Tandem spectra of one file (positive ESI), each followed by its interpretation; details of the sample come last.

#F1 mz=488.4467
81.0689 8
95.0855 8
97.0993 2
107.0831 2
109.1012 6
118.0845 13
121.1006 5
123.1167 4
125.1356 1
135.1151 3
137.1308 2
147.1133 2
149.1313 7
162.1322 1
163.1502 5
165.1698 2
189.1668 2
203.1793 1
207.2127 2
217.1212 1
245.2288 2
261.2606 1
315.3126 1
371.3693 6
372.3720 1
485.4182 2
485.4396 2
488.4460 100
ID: Ion formula C32H58NO2+; adduct and structure open. Estimated probability 0.94. Elutes at 464 s.
Peaks:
81.0689 C6H9+
95.0855 C7H11+
109.1012 C8H13+
118.0845 C5H12NO2+
121.1006 C9H13+
123.1167 C9H15+
135.1151 C10H15+
137.1308 C10H17+
149.1313 C11H17+
217.1212 C14H17O2+
488.4460 C32H58NO2+ (precursor)

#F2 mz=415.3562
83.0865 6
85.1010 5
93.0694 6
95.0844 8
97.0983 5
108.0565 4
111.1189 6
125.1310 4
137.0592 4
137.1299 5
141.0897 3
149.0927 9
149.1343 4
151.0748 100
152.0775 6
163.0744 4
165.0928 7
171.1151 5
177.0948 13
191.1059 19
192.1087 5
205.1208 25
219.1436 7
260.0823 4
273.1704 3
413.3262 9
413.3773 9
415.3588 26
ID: Ion formula C28H47O2+; adduct and structure open. Class: Prenol lipids. Estimated probability 0.94. Elutes at 501 s.
Peaks:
85.1010 C6H13+
93.0694 C7H9+
95.0844 C7H11+
125.1310 C9H17+
137.0592 C8H9O2+
151.0748 C9H11O2+
171.1151 C13H15+
191.1059 C12H15O2+
205.1208 C13H17O2+
415.3588 C28H47O2+ (precursor)
Possible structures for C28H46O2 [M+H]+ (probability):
dehydro-gamma-tocopherol, Cc1c(O)cc2c(c1C)OC(C)(CCCC(C)CCCC(C)CCCC(C)C)C=C2 (10%)
CC(C)=CCCC(C)CCCC(C)CCCC1(C)CCc2cc(O)c(C)c(C)c2O1 (8%)
CC(=CCCC1(C)CCc2cc(O)c(C)c(C)c2O1)CCCC(C)CCCC(C)C (8%)
CC(=CCCC(C)CCCC1(C)CCc2c(C)c(O)cc(C)c2O1)CCCC(C)C (7%)
CC(=CCCC(C)CCCC1(C)CCc2cc(O)c(C)c(C)c2O1)CCCC(C)C (6%)
something else (61%)

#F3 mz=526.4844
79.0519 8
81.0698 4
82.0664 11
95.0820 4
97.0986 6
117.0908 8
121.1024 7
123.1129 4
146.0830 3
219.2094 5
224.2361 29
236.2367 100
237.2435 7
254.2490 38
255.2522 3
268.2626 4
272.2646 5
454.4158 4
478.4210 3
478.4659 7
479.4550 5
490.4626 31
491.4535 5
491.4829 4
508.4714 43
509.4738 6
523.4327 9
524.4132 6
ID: Ion formula C32H64NO4+; adduct and structure open. Estimated probability 1.00. Elutes at 504 s.
Peaks:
81.0698 C6H9+
117.0908 C6H13O2+
219.2094 C16H27+
224.2361 C15H30N+
236.2367 C16H30N+
268.2626 C17H34NO+
508.4714 C32H62NO3+

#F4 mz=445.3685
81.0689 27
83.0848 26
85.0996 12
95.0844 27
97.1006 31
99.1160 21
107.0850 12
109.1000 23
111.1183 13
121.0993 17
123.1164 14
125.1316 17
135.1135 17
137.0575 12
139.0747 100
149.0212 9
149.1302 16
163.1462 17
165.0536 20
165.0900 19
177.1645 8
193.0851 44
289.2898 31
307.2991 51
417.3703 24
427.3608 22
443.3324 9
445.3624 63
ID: Ion formula C29H49O3+; adduct and structure open. Estimated probability 0.91. Elutes at 506 s.
Peaks:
81.0689 C6H9+
83.0848 C6H11+
95.0844 C7H11+
97.1006 C7H13+
99.1160 C7H15+
107.0850 C8H11+
109.1000 C8H13+
123.1164 C9H15+
125.1316 C9H17+
139.0747 C8H11O2+
163.1462 C12H19+
165.0536 C9H9O3+
165.0900 C10H13O2+
193.0851 C11H13O3+
307.2991 C21H39O+
417.3703 C28H49O2+
445.3624 C29H49O3+ (precursor)

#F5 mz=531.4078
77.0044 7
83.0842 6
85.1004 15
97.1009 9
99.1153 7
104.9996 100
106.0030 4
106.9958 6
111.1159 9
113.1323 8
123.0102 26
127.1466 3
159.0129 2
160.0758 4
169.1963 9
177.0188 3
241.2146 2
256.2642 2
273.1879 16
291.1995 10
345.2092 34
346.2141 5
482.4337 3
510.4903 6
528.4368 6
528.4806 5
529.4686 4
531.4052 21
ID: [M+H]+ of C30H58O5S; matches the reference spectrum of CCCCCCCCCCCCOC(=O)CCSCCC(=O)OCCCCCCC(O)CCCCC. Chain isomers are possible. Class: Organic acids and derivatives / Carboxylic acids and derivatives. Elutes at 514 s.
Peaks:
77.0044 C2H5OS+
83.0842 C6H11+
85.1004 C6H13+
97.1009 C7H13+
99.1153 C7H15+
104.9996 C3H5O2S+
111.1159 C8H15+
113.1323 C8H17+
123.0102 C3H7O3S+
127.1466 C9H19+
241.2146 C15H29O2+
531.4052 C30H59O5S+ (precursor)

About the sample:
Sample origin: Homo sapiens
Acquired on: maXis
Preparation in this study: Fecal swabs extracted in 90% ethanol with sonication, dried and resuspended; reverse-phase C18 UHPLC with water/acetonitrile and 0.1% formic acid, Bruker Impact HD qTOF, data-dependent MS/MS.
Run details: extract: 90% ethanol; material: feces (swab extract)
Data set: AMG 500 09202016
Keywords: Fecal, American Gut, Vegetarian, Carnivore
